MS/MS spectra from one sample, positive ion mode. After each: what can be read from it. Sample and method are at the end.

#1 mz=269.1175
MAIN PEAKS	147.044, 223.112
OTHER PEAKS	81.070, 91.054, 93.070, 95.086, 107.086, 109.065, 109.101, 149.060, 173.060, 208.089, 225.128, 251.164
Ion formula C17H17O3+; adduct and structure open. Confidence 1.00. RT = 8.4 min

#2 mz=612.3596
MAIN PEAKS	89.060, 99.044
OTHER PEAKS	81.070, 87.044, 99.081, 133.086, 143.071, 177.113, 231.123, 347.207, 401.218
Ion C28H54NO13+, likely [M+NH4]+ of C28H50O13; structure open. Likely class: Carboxylic acids and derivatives. Confidence 0.97. RT = 8.4 min

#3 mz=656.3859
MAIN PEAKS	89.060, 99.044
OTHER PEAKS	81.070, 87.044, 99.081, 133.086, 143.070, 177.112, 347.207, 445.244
Ion C30H58NO14+, likely [M+NH4]+ of C30H54O14; structure open. Likely class: Carboxylic acids and derivatives. Confidence 0.99. RT = 8.4 min

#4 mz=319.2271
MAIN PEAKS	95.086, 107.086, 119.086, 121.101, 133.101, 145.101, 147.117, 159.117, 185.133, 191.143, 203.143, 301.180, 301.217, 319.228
Ion formula C20H31O3+; adduct and structure open. Confidence 1.00. RT = 8.5 min

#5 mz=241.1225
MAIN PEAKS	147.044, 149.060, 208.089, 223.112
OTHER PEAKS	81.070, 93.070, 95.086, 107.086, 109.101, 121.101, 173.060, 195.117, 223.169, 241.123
Ion formula C16H17O2+; adduct and structure open. Confidence 1.00. RT = 8.5 min

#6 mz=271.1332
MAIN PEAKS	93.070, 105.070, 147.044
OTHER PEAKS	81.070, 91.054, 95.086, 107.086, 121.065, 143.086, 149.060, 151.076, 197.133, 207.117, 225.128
Ion formula C17H19O3+; adduct and structure open. Confidence 1.00. RT = 8.5 min

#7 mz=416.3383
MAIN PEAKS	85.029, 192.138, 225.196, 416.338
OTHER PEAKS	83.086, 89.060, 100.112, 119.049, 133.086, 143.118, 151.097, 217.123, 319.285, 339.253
acylcarnitine; CAR 16:0;O; C23H45NO5; [M+H]+. RT = 8.5 min

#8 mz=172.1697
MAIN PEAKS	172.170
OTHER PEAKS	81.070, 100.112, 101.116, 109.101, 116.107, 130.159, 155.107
Ion C10H22NO+, likely [M+H]+ of C10H21NO; structure open. Confidence 0.97. RT = 8.5 min.
Chance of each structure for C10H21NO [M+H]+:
- N,N-Dibutylacetamide, CCCCN(CCCC)C(C)=O: 0.14
- other: 0.86

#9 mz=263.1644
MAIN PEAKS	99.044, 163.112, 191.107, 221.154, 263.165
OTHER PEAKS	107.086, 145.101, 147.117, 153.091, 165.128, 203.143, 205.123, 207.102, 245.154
Ion formula C16H23O3+; adduct and structure open. Confidence 1.00. RT = 8.6 min

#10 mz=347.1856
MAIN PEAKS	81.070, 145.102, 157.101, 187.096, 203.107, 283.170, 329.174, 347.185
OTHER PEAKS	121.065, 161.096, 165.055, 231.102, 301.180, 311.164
Ion formula C20H27O5+; adduct and structure open. Confidence 1.00. RT = 8.6 min

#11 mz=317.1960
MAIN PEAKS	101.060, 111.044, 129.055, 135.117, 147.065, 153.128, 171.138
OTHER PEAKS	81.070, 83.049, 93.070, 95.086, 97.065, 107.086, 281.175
Ion C16H29O6+, likely [M+H]+ of C16H28O6; structure open. Confidence 0.97. RT = 8.6 min

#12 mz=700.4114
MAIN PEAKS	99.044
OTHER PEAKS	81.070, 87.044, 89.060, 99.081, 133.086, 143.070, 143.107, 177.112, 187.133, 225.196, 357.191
Ion C32H62NO15+, likely [M+NH4]+ of C32H58O15; structure open. Likely class: Carboxylic acids and derivatives. Confidence 0.99. RT = 8.6 min

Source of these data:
Source given for the study: environmental samples
Mass spectrometer: Q Exactive
Study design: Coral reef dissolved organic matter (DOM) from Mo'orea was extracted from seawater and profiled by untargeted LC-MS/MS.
Setting: coral reef, Mo'orea
Material: seawater DOM (PPL extract)
Method: Q Exactive LC-MS/MS, PPL extract
Project: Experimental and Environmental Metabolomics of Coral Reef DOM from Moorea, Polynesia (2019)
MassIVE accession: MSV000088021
